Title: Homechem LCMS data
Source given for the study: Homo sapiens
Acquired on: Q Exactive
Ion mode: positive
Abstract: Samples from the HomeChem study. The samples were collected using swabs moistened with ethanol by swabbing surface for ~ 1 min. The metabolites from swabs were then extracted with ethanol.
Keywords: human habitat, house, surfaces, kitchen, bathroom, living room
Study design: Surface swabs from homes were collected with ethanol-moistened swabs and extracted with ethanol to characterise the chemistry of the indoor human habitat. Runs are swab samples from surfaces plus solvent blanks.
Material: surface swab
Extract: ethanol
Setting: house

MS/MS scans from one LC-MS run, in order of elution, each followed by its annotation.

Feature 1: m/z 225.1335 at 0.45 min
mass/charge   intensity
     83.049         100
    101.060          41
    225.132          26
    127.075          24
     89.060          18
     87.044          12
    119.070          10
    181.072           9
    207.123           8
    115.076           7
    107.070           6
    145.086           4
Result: Likely formula C9H20O6 ([M+H]+, ion C9H21O6+). Estimated probability 0.96.
Annotated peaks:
225.132: precursor
207.123: C9H19O5+ (loss of H2O)
145.086: C7H13O3+ (loss of C2H8O3)
127.075: C7H11O2+ (loss of C2H10O4)
119.070: C5H11O3+
115.076: C6H11O2+
107.070: C4H11O3+
101.060: C5H9O2+
89.060: C4H9O2+
87.044: C4H7O2+
83.049: C5H7O+

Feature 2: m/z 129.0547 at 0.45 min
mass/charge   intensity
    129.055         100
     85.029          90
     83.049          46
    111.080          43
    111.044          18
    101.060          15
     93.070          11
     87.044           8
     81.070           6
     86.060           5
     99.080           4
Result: The ion is C6H9O3+. Estimated probability 1.00.
Annotated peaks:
129.055: precursor
111.044: C6H7O2+ (loss of H2O)
101.060: C5H9O2+ (loss of CO)
87.044: C4H7O2+ (loss of C2H2O)
85.029: C4H5O2+ (loss of C2H4O)
83.049: C5H7O+ (loss of CH2O2)

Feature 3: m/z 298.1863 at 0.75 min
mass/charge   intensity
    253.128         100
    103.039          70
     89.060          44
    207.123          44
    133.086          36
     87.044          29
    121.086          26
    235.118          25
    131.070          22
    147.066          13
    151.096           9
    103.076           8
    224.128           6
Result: The ion is C12H28NO7+. Estimated probability 1.00.
Annotated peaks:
253.128: C10H21O7+ (loss of C2H7N)
235.118: C10H19O6+ (loss of C2H9NO)
207.123: C9H19O5+ (loss of C3H9NO2)
151.096: C6H15O4+
147.066: C6H11O4+
133.086: C6H13O3+
131.070: C6H11O3+
121.086: C5H13O3+
103.076: C5H11O2+
103.039: C4H7O3+
89.060: C4H9O2+
87.044: C4H7O2+

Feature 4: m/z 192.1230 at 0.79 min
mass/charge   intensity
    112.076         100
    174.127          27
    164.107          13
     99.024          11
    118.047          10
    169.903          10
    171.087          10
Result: The ion is C8H18NO4+. Estimated probability 0.99.
Annotated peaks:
112.076: C6H10NO+ (loss of C2H8O3)
Possible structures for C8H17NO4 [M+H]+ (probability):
4-[2-(2-hydroxyethoxy)ethylamino]butanoic acid, O=C(O)CCCNCCOCCO (0.06)
CC(C)C(NC(C)C(O)O)C(=O)O (0.04)
something else (0.90)

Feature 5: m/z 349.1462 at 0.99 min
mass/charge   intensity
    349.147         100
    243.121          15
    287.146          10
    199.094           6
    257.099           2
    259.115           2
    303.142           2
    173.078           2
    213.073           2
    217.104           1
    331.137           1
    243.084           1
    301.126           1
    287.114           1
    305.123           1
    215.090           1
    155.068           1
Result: Likely formula C13H26O9 ([M+Na]+, ion C13H26NaO9+). Estimated probability 0.96.
Annotated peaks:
349.147: precursor
331.137: C13H24NaO8+ (loss of H2O)
303.142: C12H24NaO7+ (loss of CH2O2)
301.126: C12H22NaO7+ (loss of CH4O2)
287.146: C12H24NaO6+ (loss of CH2O3)
259.115: C10H20NaO6+ (loss of C3H6O3)
257.099: C10H18NaO6+ (loss of C3H8O3)
243.121: C10H20NaO5+
243.084: C9H16NaO6+
217.104: C8H18NaO5+
213.073: C8H14NaO5+
199.094: C8H16NaO4+
173.078: C6H14NaO4+
155.068: C6H12NaO3+
Possible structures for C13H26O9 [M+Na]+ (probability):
O=C(O)OCCOCCOCCOCCOCCOCCO (0.16)
something else (0.84)

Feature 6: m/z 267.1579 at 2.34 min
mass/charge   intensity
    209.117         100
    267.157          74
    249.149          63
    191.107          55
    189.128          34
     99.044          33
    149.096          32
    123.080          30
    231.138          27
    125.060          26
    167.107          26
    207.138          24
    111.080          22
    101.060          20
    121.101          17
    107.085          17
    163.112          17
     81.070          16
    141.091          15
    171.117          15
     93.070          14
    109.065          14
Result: Not annotated.

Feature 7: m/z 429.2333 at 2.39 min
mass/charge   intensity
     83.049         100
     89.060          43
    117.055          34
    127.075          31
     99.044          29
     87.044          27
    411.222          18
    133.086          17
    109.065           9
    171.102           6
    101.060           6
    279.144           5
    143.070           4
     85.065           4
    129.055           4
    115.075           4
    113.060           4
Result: Likely formula C18H36O11 ([M+H]+, ion C18H37O11+). Estimated probability 0.92.
Annotated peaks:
411.222: C18H35O10+ (loss of H2O)
279.144: C12H23O7+
171.102: C9H15O3+
143.070: C7H11O3+
133.086: C6H13O3+
129.055: C6H9O3+
127.075: C7H11O2+
117.055: C5H9O3+
115.075: C6H11O2+
113.060: C6H9O2+
109.065: C7H9O+
101.060: C5H9O2+
99.044: C5H7O2+
89.060: C4H9O2+
87.044: C4H7O2+
85.065: C5H9O+
83.049: C5H7O+

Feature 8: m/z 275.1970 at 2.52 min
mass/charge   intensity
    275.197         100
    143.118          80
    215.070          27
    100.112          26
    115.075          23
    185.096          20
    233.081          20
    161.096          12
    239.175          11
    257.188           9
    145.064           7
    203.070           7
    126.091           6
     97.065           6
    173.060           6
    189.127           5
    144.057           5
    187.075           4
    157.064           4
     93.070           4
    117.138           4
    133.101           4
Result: Likely formula C13H26N2O4 ([M+H]+, ion C13H27N2O4+). Estimated probability 0.96.
Annotated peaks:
275.197: precursor
239.175: C13H23N2O2+ (loss of 2 H2O)
161.096: C11H13O+
145.064: C10H9O+
143.118: C7H15N2O+
133.101: C10H13+
126.091: C7H12NO+
117.138: C6H17N2+
115.075: C6H11O2+
100.112: C6H14N+
97.065: C6H9O+
93.070: C7H9+

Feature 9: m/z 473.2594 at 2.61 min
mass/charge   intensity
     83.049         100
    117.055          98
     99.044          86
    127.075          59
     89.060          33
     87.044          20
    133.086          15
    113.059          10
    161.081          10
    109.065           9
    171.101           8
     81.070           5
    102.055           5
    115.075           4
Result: Tentative composition C20H41O12+. Estimated probability 0.78.
Annotated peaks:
171.101: C9H15O3+
161.081: C7H13O4+
133.086: C6H13O3+
127.075: C7H11O2+
117.055: C5H9O3+
115.075: C6H11O2+
113.059: C6H9O2+
109.065: C7H9O+
99.044: C5H7O2+
89.060: C4H9O2+
87.044: C4H7O2+
83.049: C5H7O+
81.070: C6H9+

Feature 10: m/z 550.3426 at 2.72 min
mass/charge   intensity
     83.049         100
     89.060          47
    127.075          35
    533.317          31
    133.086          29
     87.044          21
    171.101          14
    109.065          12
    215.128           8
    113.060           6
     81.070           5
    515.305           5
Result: Likely formula C23H48O13 ([M+NH4]+, ion C23H52NO13+). Estimated probability 0.93.
Annotated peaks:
533.317: C23H49O13+ (loss of NH3)
515.305: C23H47O12+ (loss of H2O + NH3)
215.128: C11H19O4+
171.101: C9H15O3+
133.086: C6H13O3+
127.075: C7H11O2+
113.060: C6H9O2+
109.065: C7H9O+
89.060: C4H9O2+
87.044: C4H7O2+
83.049: C5H7O+
81.070: C6H9+
Possible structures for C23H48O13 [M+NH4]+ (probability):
OCCOCCOCCOCCOCCOCC(O)COCCOCCOCCOCCOCCO (in silico) (0.08)
OCCOCCOCCOCCOCCOCC(O)CC(O)COCCOCCOCCOCCO (in silico) (0.06)
something else (0.86)

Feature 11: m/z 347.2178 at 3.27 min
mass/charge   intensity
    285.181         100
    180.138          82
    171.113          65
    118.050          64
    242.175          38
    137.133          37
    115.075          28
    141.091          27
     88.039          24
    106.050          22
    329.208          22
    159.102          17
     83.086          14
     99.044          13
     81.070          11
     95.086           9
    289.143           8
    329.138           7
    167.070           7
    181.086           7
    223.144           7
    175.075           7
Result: Tentative composition C16H31N2O6+. Estimated probability 0.56.
Annotated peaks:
329.208: C16H29N2O5+ (loss of H2O)
285.181: C14H25N2O4+ (loss of C2H6O2)
242.175: C13H24NO3+
181.086: C10H13O3+
180.138: C11H18NO+
175.075: C11H11O2+
171.113: C8H15N2O2+
167.070: C9H11O3+
159.102: C8H15O3+
141.091: C8H13O2+
137.133: C10H17+
118.050: C4H8NO3+
115.075: C6H11O2+
106.050: C3H8NO3+
99.044: C5H7O2+
95.086: C7H11+
88.039: C3H6NO2+
83.086: C6H11+
81.070: C6H9+
Possible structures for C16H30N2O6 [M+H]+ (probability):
CC1(C)CC(NC(=O)OCCO)CC(C)(CNC(=O)OCCO)C1 (0.43)
something else (0.57)

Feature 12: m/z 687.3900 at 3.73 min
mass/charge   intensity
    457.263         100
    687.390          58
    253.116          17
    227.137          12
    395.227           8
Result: Unknown.
